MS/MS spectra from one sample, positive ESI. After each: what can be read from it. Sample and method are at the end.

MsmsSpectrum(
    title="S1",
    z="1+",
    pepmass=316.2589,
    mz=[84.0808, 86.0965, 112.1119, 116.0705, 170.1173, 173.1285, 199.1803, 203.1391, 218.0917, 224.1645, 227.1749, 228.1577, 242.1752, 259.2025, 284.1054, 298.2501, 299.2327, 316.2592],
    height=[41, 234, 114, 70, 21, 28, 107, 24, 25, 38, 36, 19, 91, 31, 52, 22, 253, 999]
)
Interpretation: C16H34N3O3+; most likely C16H33N3O3 as [M+H]+. No structure assigned. RT = 1.5 min.
Possible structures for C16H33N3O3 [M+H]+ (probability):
  NCCCNCCCCNC(=O)CCCCCCCC(=O)O (in silico), p=12%
  NCCCCNCCCNC(=O)CCCCCCCC(=O)O (in silico), p=4%
  other, p=84%
Assigned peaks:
  m/z 84.0808 C5H10N+
  m/z 86.0965 C5H12N+
  m/z 112.1119 C7H14N+
  m/z 116.0705 C5H10NO2+
  m/z 170.1173 C9H16NO2+ (C7H18N2O lost)
  m/z 173.1285 C8H17N2O2+ (C8H17NO lost)
  m/z 199.1803 C11H23N2O+ (C5H11NO2 lost)
  m/z 203.1391 C9H19N2O3+ (C7H15N lost)
  m/z 224.1645 C13H22NO2+ (C3H12N2O lost)
  m/z 227.1749 C12H23N2O2+ (C4H11NO lost)
  m/z 242.1752 C13H24NO3+ (C3H10N2 lost)
  m/z 259.2025 C13H27N2O3+ (C3H7N lost)
  m/z 299.2327 C16H31N2O3+ (NH3 lost)
  m/z 316.2592 C16H34N3O3+ precursor

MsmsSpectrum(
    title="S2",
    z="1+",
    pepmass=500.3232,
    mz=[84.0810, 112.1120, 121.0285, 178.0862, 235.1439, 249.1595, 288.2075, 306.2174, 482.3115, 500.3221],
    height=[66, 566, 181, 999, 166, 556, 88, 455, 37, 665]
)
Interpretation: C27H42N5O4+; most likely C27H41N5O4 as [M+H]+. No structure assigned. Class: Benzene and substituted derivatives. RT = 1.9 min.
Possible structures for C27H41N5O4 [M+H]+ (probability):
  O=C(NCCCNCCCCNCCCNCCCNC(=O)c1ccc(O)cc1)c1ccc(O)cc1 (in silico), p=12%
  other, p=88%
Assigned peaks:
  m/z 84.0810 C5H10N+
  m/z 112.1120 C7H14N+
  m/z 121.0285 C7H5O2+
  m/z 178.0862 C10H12NO2+
  m/z 235.1439 C13H19N2O2+
  m/z 249.1595 C14H21N2O2+
  m/z 288.2075 C17H26N3O+
  m/z 306.2174 C17H28N3O2+ (C10H14N2O2 lost)
  m/z 500.3221 C27H42N5O4+ precursor

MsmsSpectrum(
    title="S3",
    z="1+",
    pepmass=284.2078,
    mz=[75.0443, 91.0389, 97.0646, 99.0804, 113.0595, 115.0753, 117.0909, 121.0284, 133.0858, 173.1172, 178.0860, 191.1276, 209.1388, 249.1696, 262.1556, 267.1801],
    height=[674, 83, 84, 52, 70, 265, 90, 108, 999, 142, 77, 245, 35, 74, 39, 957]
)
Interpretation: C12H30NO6+; most likely C12H26O6 as [M+NH4]+. No structure assigned. RT = 2.3 min.
Possible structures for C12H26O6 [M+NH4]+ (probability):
  3-[2,3-bis(3-hydroxypropoxy)propoxy]propan-1-ol, OCCCOCC(COCCCO)OCCCO, p=23%
  1-[2,3-bis(2-hydroxypropoxy)propoxy]propan-2-ol, CC(O)COCC(COCC(C)O)OCC(C)O, p=10%
  other, p=67%
Assigned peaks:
  m/z 75.0443 C3H7O2+
  m/z 91.0389 C3H7O3+ (C9H23NO3 lost)
  m/z 97.0646 C6H9O+ (C6H21NO5 lost)
  m/z 99.0804 C6H11O+ (C6H19NO5 lost)
  m/z 113.0595 C6H9O2+ (C6H21NO4 lost)
  m/z 115.0753 C6H11O2+ (C6H19NO4 lost)
  m/z 117.0909 C6H13O2+ (C6H17NO4 lost)
  m/z 133.0858 C6H13O3+ (C6H17NO3 lost)
  m/z 173.1172 C9H17O3+ (C3H13NO3 lost)
  m/z 191.1276 C9H19O4+ (C3H11NO2 lost)
  m/z 249.1696 C12H25O5+ (H2O + NH3 lost)
  m/z 267.1801 C12H27O6+ (NH3 lost)

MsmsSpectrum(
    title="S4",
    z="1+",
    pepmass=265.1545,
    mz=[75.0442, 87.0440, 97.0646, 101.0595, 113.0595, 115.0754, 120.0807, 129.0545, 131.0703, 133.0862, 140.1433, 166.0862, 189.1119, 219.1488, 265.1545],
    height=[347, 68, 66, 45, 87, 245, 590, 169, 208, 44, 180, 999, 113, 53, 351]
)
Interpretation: The ion is C14H21N2O3+. Class: Carboxylic acids and derivatives. RT = 2.0 min.
Assigned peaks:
  m/z 75.0442 C3H7O2+ (C11H14N2O lost)
  m/z 87.0440 C4H7O2+ (C10H14N2O lost)
  m/z 97.0646 C6H9O+ (C8H12N2O2 lost)
  m/z 101.0595 C5H9O2+ (C9H12N2O lost)
  m/z 113.0595 C6H9O2+ (C8H12N2O lost)
  m/z 115.0754 C6H11O2+ (C8H10N2O lost)
  m/z 120.0807 C8H10N+ (C6H11NO3 lost)
  m/z 129.0545 C6H9O3+ (C8H12N2 lost)
  m/z 131.0703 C6H11O3+ (C8H10N2 lost)
  m/z 140.1433 C9H18N+ (C5H3NO3 lost)
  m/z 166.0862 C9H12NO2+ (C5H9NO lost)
  m/z 219.1488 C13H19N2O+ (CH2O2 lost)
  m/z 265.1545 C14H21N2O3+ precursor

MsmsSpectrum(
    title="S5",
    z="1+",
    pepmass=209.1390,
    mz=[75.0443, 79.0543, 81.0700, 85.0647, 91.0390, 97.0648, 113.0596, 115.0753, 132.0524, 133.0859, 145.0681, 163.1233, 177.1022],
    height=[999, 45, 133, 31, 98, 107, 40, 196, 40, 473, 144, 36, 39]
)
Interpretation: C9H21O5+; most likely C9H20O5 as [M+H]+. No structure assigned. Class: Glycerolipids. RT = 0.8 min.
Possible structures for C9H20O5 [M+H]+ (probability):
  3-[2-(2-hydroxypropoxy)propoxy]propane-1,2-diol, CC(O)COC(C)COCC(O)CO, p=34%
  2,3-bis(2-hydroxypropoxy)propan-1-ol, CC(O)COCC(CO)OCC(C)O, p=5%
  CC(O)COCC(C)OCC(O)CO (in silico), p=3%
  1,3-bis(2-hydroxypropoxy)propan-2-ol, CC(O)COCC(O)COCC(C)O, p=3%
  other, p=55%
Assigned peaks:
  m/z 75.0443 C3H7O2+ (C6H14O3 lost)
  m/z 79.0543 C6H7+ (C3H14O5 lost)
  m/z 81.0700 C6H9+ (C3H12O5 lost)
  m/z 91.0390 C3H7O3+ (C6H14O2 lost)
  m/z 97.0648 C6H9O+ (C3H12O4 lost)
  m/z 115.0753 C6H11O2+ (C3H10O3 lost)
  m/z 133.0859 C6H13O3+ (C3H8O2 lost)

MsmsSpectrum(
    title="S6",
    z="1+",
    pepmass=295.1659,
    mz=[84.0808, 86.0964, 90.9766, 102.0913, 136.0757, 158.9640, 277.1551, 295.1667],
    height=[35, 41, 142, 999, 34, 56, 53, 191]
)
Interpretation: C15H23N2O4+; most likely C15H22N2O4 as [M+H]+. No structure assigned. Class: Carboxylic acids and derivatives. RT = 2.2 min.
Assigned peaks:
  m/z 86.0964 C5H12N+
  m/z 102.0913 C5H12NO+ (C10H11NO3 lost)
  m/z 277.1551 C15H21N2O3+ (H2O lost)
  m/z 295.1667 C15H23N2O4+ precursor

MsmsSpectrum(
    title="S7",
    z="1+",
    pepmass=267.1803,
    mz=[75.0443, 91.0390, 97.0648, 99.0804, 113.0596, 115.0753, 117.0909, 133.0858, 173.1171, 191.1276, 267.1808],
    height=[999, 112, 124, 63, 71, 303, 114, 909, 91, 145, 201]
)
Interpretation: The ion is C12H27O6+. RT = 2.3 min.
Assigned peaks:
  m/z 75.0443 C3H7O2+ (C9H20O4 lost)
  m/z 91.0390 C3H7O3+ (C9H20O3 lost)
  m/z 97.0648 C6H9O+ (C6H18O5 lost)
  m/z 99.0804 C6H11O+ (C6H16O5 lost)
  m/z 113.0596 C6H9O2+ (C6H18O4 lost)
  m/z 115.0753 C6H11O2+ (C6H16O4 lost)
  m/z 117.0909 C6H13O2+ (C6H14O4 lost)
  m/z 133.0858 C6H13O3+ (C6H14O3 lost)
  m/z 173.1171 C9H17O3+ (C3H10O3 lost)
  m/z 191.1276 C9H19O4+ (C3H8O2 lost)
  m/z 267.1808 C12H27O6+ precursor

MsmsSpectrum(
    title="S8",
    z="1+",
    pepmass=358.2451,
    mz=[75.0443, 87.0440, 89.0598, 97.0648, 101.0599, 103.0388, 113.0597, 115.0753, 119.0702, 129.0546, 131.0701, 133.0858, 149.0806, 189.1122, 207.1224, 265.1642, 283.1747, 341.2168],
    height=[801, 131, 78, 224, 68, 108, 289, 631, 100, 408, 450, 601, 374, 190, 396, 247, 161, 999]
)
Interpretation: Tentative composition C16H32N5O4+. RT = 2.2 min.
Assigned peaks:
  m/z 75.0443 C3H7O2+
  m/z 87.0440 C4H7O2+
  m/z 97.0648 C6H9O+
  m/z 101.0599 C5H9O2+
  m/z 103.0388 C4H7O3+
  m/z 113.0597 C6H9O2+
  m/z 115.0753 C6H11O2+
  m/z 119.0702 C5H11O3+
  m/z 129.0546 C6H9O3+
  m/z 131.0701 C6H11O3+
  m/z 149.0806 C6H13O4+
  m/z 189.1122 C9H17O4+ (C7H15N5 lost)
  m/z 341.2168 C16H29N4O4+ (NH3 lost)

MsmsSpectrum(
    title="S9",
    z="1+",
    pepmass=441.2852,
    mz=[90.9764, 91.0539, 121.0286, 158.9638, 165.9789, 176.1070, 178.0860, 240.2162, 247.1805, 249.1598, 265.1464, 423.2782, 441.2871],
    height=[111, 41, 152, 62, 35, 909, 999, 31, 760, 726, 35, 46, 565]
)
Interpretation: C25H37N4O3+; most likely C25H36N4O3 as [M+H]+. No structure assigned. Class: Benzene and substituted derivatives. RT = 2.2 min.
Assigned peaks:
  m/z 91.0539 C7H7+
  m/z 121.0286 C7H5O2+
  m/z 176.1070 C11H14NO+
  m/z 178.0860 C10H12NO2+
  m/z 247.1805 C15H23N2O+ (C10H14N2O2 lost)
  m/z 249.1598 C14H21N2O2+ (C11H16N2O lost)
  m/z 441.2871 C25H37N4O3+ precursor

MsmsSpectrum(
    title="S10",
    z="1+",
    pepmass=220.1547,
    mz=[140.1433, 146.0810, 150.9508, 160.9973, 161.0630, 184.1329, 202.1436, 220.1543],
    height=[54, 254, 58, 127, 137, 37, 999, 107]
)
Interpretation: C10H22NO4+; most likely C10H21NO4 as [M+H]+. No structure assigned. RT = 0.6 min.
Possible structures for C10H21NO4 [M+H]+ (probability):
  Miglustat, CCCCN1CC(O)C(O)C(O)C1CO, p=49%
  CCCCCN1CC(O)C(O)C(O)C1O (in silico), p=4%
  other, p=47%
Assigned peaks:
  m/z 140.1433 C9H18N+ (CH4O4 lost)
  m/z 146.0810 C6H12NO3+ (C4H10O lost)
  m/z 202.1436 C10H20NO3+ (H2O lost)
  m/z 220.1543 C10H22NO4+ precursor

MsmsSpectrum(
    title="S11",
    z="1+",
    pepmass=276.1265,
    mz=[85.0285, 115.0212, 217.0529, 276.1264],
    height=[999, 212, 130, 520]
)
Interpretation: Tentative composition C12H22NO4S+. RT = 0.6 min.
Assigned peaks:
  m/z 85.0285 C4H5O2+ (C8H17NO2S lost)
  m/z 115.0212 C5H7OS+ (C7H15NO3 lost)
  m/z 217.0529 C9H13O4S+ (C3H9N lost)
  m/z 276.1264 C12H22NO4S+ precursor

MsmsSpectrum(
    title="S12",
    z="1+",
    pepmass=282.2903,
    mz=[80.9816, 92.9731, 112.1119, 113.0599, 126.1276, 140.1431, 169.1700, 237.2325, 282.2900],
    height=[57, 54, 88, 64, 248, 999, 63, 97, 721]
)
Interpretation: The ion is C17H36N3+. May be an in-source fragment. RT = 1.2 min.
Assigned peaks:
  m/z 112.1119 C7H14N+ (C10H22N2 lost)
  m/z 126.1276 C8H16N+ (C9H20N2 lost)
  m/z 140.1431 C9H18N+ (C8H18N2 lost)
  m/z 169.1700 C10H21N2+ (C7H15N lost)
  m/z 237.2325 C15H29N2+ (C2H7N lost)
  m/z 282.2900 C17H36N3+ precursor

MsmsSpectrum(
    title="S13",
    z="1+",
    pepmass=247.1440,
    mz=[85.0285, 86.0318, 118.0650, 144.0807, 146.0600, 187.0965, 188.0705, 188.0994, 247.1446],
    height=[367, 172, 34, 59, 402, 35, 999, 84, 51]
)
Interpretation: The ion is C14H19N2O2+. Class: Carboxylic acids and derivatives. RT = 1.7 min.
Assigned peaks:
  m/z 85.0285 C4H5O2+ (C10H14N2 lost)
  m/z 144.0807 C10H10N+ (C4H9NO2 lost)
  m/z 146.0600 C9H8NO+ (C5H11NO lost)
  m/z 188.0705 C11H10NO2+ (C3H9N lost)
  m/z 247.1446 C14H19N2O2+ precursor

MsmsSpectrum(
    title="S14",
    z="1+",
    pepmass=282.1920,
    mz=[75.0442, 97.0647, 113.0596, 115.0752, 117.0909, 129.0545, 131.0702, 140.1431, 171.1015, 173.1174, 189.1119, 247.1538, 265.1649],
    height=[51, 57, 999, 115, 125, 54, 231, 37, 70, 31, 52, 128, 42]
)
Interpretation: C12H28NO6+; most likely C12H24O6 as [M+NH4]+. No structure assigned. RT = 2.3 min.
Assigned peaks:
  m/z 75.0442 C3H7O2+
  m/z 97.0647 C6H9O+ (C6H19NO5 lost)
  m/z 113.0596 C6H9O2+ (C6H19NO4 lost)
  m/z 115.0752 C6H11O2+ (C6H17NO4 lost)
  m/z 117.0909 C6H13O2+ (C6H15NO4 lost)
  m/z 129.0545 C6H9O3+ (C6H19NO3 lost)
  m/z 131.0702 C6H11O3+ (C6H17NO3 lost)
  m/z 171.1015 C9H15O3+ (C3H13NO3 lost)
  m/z 189.1119 C9H17O4+ (C3H11NO2 lost)
  m/z 247.1538 C12H23O5+ (H2O + NH3 lost)
  m/z 265.1649 C12H25O6+ (NH3 lost)

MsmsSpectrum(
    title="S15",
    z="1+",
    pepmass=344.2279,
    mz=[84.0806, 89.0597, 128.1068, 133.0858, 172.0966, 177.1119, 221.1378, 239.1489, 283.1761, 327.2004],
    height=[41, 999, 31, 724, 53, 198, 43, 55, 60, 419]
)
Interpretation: heptaethylene glycol, OCCOCCOCCOCCOCCOCCOCCO; C14H30O8, [M+NH4]+. No standard was run. Class: Organooxygen compounds. RT = 2.2 min.
Possible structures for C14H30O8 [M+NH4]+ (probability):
  heptaethylene glycol, OCCOCCOCCOCCOCCOCCOCCO, p=95%
  other, p=5%
Assigned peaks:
  m/z 89.0597 C4H9O2+ (piece *CCOCCO)
  m/z 133.0858 C6H13O3+ (piece *CCOCCOCCO)
  m/z 172.0966 C8H14NO3+ (C6H20O5 lost)
  m/z 177.1119 C8H17O4+ (piece *CCOCCOCCOCCO)
  m/z 239.1489 C10H23O6+ (piece *OCCOCCOCCOCCOCCO)
  m/z 283.1761 C12H27O7+ (piece *OCCOCCOCCOCCOCCOCCO)
  m/z 327.2004 C14H31O8+ (NH3 lost)

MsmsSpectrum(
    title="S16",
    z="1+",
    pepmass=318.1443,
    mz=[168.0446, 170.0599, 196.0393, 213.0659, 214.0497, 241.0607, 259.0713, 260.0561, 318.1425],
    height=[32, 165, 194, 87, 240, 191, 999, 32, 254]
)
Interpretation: The ion is C16H20N3O4+. RT = 2.3 min.
Assigned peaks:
  m/z 170.0599 C11H8NO+ (C5H12N2O3 lost)
  m/z 213.0659 C12H9N2O2+ (C4H11NO2 lost)
  m/z 214.0497 C12H8NO3+ (C4H12N2O lost)
  m/z 241.0607 C13H9N2O3+ (C3H11NO lost)
  m/z 259.0713 C13H11N2O4+ (C3H9N lost)
  m/z 318.1425 C16H20N3O4+ precursor

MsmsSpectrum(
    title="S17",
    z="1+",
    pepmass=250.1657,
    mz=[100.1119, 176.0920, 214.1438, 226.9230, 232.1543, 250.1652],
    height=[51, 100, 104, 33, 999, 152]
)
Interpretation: Level 3: related to *NC(C=O)C(O)C(O)C(O)CO with * = one 10:1 alkyl chain, with -C5H8 (-68.0626 Da). Likely C11H23NO5, observed as [M+H]+. The link is tentative. RT = 0.6 min.
Assigned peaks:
  m/z 100.1119 C6H14N+ (C5H10O5 lost)
  m/z 176.0920 C7H14NO4+ (C4H10O lost)
  m/z 214.1438 C11H20NO3+ (2 H2O lost)
  m/z 232.1543 C11H22NO4+ (H2O lost)
  m/z 250.1652 C11H24NO5+ precursor

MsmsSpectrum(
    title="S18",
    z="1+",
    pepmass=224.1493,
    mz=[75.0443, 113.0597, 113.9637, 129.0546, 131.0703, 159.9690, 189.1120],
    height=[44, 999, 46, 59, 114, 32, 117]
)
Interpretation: Tentative composition C9H22NO5+. RT = 0.9 min.
Possible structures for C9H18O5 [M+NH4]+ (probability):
  2-(hydroxymethyl)-4-(2-methoxyethoxy)-5-methyloxolan-3-ol, COCCOC1C(C)OC(CO)C1O, p=8%
  2-(dimethoxymethyl)-2,5-dimethoxyoxolane, COC1CCC(OC)(C(OC)OC)O1, p=6%
  CC(C)(O)OC1CCC(C(O)CO)O1, p=6%
  other, p=80%
Assigned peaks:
  m/z 75.0443 C3H7O2+ (C6H15NO3 lost)
  m/z 113.0597 C6H9O2+ (C3H13NO3 lost)
  m/z 129.0546 C6H9O3+ (C3H13NO2 lost)
  m/z 131.0703 C6H11O3+ (C3H11NO2 lost)
  m/z 189.1120 C9H17O4+ (H2O + NH3 lost)

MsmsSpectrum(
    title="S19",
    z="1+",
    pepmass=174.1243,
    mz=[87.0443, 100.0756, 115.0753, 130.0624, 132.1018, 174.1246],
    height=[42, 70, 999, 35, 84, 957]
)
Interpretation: C7H16N3O2+; most likely C7H15N3O2 as [M+H]+. No structure assigned. RT = 0.6 min.
Assigned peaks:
  m/z 87.0443 C4H7O2+ (C3H9N3 lost)
  m/z 100.0756 C5H10NO+ (C2H6N2O lost)
  m/z 115.0753 C6H11O2+ (CH5N3 lost)
  m/z 132.1018 C6H14NO2+ (CH2N2 lost)
  m/z 174.1246 C7H16N3O2+ precursor

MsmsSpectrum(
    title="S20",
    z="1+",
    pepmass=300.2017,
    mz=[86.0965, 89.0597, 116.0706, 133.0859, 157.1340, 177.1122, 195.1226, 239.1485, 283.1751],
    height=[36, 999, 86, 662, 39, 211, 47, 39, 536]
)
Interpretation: Hexaethylene glycol, OCCOCCOCCOCCOCCOCCO; C12H26O7, [M+NH4]+. No standard was run. Class: Organooxygen compounds. RT = 1.7 min.
Possible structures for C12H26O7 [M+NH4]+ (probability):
  Hexaethylene glycol, OCCOCCOCCOCCOCCOCCO, p=94%
  other, p=6%
Assigned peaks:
  m/z 89.0597 C4H9O2+ (piece *CCOCCO)
  m/z 133.0859 C6H13O3+ (piece *CCOCCOCCO)
  m/z 195.1226 C8H19O5+ (piece *OCCOCCOCCOCCO)
  m/z 283.1751 C12H27O7+ (NH3 lost)

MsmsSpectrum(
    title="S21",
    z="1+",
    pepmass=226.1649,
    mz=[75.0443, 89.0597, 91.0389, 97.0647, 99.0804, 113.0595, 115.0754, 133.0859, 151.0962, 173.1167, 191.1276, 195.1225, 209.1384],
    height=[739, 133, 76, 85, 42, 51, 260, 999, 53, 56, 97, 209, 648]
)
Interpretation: C9H24NO5+; most likely C9H20O5 as [M+NH4]+. No structure assigned. Class: Glycerolipids. RT = 0.6 min.
Possible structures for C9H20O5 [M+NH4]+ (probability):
  3-[2-(2-hydroxypropoxy)propoxy]propane-1,2-diol, CC(O)COC(C)COCC(O)CO, p=15%
  1,3-bis(2-hydroxypropoxy)propan-2-ol, CC(O)COCC(O)COCC(C)O, p=11%
  2,3-bis(2-hydroxypropoxy)propan-1-ol, CC(O)COCC(CO)OCC(C)O, p=5%
  other, p=69%
Assigned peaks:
  m/z 75.0443 C3H7O2+ (C6H17NO3 lost)
  m/z 89.0597 C4H9O2+ (C5H15NO3 lost)
  m/z 91.0389 C3H7O3+ (C6H17NO2 lost)
  m/z 97.0647 C6H9O+ (C3H15NO4 lost)
  m/z 99.0804 C6H11O+ (C3H13NO4 lost)
  m/z 113.0595 C6H9O2+ (C3H15NO3 lost)
  m/z 115.0754 C6H11O2+ (C3H13NO3 lost)
  m/z 133.0859 C6H13O3+ (C3H11NO2 lost)
  m/z 151.0962 C6H15O4+ (C3H9NO lost)
  m/z 173.1167 C9H17O3+ (2 H2O + NH3 lost)
  m/z 191.1276 C9H19O4+ (H2O + NH3 lost)
  m/z 195.1225 C8H19O5+ (CH5N lost)
  m/z 209.1384 C9H21O5+ (NH3 lost)

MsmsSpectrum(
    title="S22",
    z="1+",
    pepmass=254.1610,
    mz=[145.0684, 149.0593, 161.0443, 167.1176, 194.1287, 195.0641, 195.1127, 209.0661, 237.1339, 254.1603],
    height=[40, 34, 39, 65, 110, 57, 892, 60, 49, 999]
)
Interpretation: The ion is C11H20N5O2+. Class: Carboxylic acids and derivatives. RT = 0.5 min.
Assigned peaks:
  m/z 167.1176 C9H15N2O+ (C2H5N3O lost)
  m/z 194.1287 C10H16N3O+ (CH4N2O lost)
  m/z 195.1127 C10H15N2O2+ (CH5N3 lost)
  m/z 237.1339 C11H17N4O2+ (NH3 lost)
  m/z 254.1603 C11H20N5O2+ precursor

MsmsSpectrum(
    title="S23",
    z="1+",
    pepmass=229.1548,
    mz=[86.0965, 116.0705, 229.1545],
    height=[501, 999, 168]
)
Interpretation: C11H21N2O3+; most likely C11H20N2O3 as [M+H]+. No structure assigned. Class: Carboxylic acids and derivatives. RT = 1.1 min.
Possible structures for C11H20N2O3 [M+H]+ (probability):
  H-Ile-Pro-OH, CCC(C)C(N)C(=O)N1CCCC1C(=O)O, p=29%
  Leucylproline, CC(C)CC(N)C(=O)N1CCCC1C(=O)O, p=17%
  other, p=54%
Assigned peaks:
  m/z 86.0965 C5H12N+ (C6H9NO3 lost)
  m/z 116.0705 C5H10NO2+ (C6H11NO lost)
  m/z 229.1545 C11H21N2O3+ precursor

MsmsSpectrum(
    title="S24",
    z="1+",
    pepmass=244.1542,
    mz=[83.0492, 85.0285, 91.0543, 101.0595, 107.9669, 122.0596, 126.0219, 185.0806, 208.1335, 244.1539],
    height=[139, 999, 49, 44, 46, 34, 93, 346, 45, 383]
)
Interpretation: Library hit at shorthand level: CAR 5:1 | C12H22NO4 | [M]+. (acylcarnitine). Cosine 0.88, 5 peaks. RT = 1.3 min.
Assigned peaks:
  m/z 83.0492 C5H7O+ (C7H15NO3 lost)
  m/z 85.0285 C4H5O2+ (C8H17NO2 lost)
  m/z 101.0595 C5H9O2+ (C7H13NO2 lost)
  m/z 185.0806 C9H13O4+ (C3H9N lost)
  m/z 244.1539 C12H22NO4+ precursor

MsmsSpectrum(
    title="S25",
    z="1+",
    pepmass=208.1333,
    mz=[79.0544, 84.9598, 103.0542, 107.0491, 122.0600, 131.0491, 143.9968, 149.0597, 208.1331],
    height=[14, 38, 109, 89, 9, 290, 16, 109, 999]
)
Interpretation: The ion is C12H18NO2+. RT = 0.6 min.
Assigned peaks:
  m/z 79.0544 C6H7+ (C6H11NO2 lost)
  m/z 103.0542 C8H7+ (C4H11NO2 lost)
  m/z 107.0491 C7H7O+ (C5H11NO lost)
  m/z 131.0491 C9H7O+ (C3H11NO lost)
  m/z 149.0597 C9H9O2+ (C3H9N lost)
  m/z 208.1331 C12H18NO2+ precursor

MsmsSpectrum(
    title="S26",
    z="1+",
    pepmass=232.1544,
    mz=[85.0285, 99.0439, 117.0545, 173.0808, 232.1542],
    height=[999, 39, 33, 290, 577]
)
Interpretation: Level 3: CAR 4:0 | C11H21NO4 | [M+H]+. RT = 0.5 min.
Assigned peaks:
  m/z 85.0285 C4H5O2+ (C7H17NO2 lost)
  m/z 173.0808 C8H13O4+ (C3H9N lost)
  m/z 232.1542 C11H22NO4+ precursor

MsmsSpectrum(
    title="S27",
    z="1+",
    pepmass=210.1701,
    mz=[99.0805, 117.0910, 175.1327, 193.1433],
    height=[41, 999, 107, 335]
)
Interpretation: C9H24NO4+; most likely C9H20O4 as [M+NH4]+. No structure assigned. Class: Organooxygen compounds. RT = 2.1 min.
Possible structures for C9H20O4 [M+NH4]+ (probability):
  1-[2-(2-hydroxypropoxy)propoxy]propan-2-ol, CC(O)COCC(C)OCC(C)O, p=12%
  3-[3-(3-hydroxypropoxy)propoxy]propan-1-ol, OCCCOCCCOCCCO, p=8%
  other, p=80%
Assigned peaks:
  m/z 99.0805 C6H11O+ (C3H13NO3 lost)
  m/z 117.0910 C6H13O2+ (C3H11NO2 lost)
  m/z 175.1327 C9H19O3+ (H2O + NH3 lost)
  m/z 193.1433 C9H21O4+ (NH3 lost)

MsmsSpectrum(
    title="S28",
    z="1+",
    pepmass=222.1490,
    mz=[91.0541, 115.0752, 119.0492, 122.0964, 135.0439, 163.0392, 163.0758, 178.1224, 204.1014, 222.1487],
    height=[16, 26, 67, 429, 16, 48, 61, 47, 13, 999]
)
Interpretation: The ion is C13H20NO2+. RT = 2.0 min.
Assigned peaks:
  m/z 115.0752 C6H11O2+ (C7H9N lost)
  m/z 119.0492 C8H7O+ (C5H13NO lost)
  m/z 122.0964 C8H12N+ (C5H8O2 lost)
  m/z 163.0758 C10H11O2+ (C3H9N lost)
  m/z 178.1224 C11H16NO+ (C2H4O lost)
  m/z 222.1487 C13H20NO2+ precursor

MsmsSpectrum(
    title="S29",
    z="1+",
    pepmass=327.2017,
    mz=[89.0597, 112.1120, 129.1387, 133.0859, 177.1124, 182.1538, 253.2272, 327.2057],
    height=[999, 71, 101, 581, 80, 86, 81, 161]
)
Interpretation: heptaethylene glycol, OCCOCCOCCOCCOCCOCCOCCO; C14H30O8, [M+H]+. No standard was run. Class: Organooxygen compounds. RT = 2.2 min.
Possible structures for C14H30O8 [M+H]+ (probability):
  heptaethylene glycol, OCCOCCOCCOCCOCCOCCOCCO, p=95%
  other, p=5%
Assigned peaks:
  m/z 89.0597 C4H9O2+ (piece *CCOCCO)
  m/z 133.0859 C6H13O3+ (piece *CCOCCOCCO)
  m/z 177.1124 C8H17O4+ (piece *CCOCCOCCOCCO)

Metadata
Organism: Tunicata
Mass spectrometer: 6545 Q-TOF LC/MS
Preparation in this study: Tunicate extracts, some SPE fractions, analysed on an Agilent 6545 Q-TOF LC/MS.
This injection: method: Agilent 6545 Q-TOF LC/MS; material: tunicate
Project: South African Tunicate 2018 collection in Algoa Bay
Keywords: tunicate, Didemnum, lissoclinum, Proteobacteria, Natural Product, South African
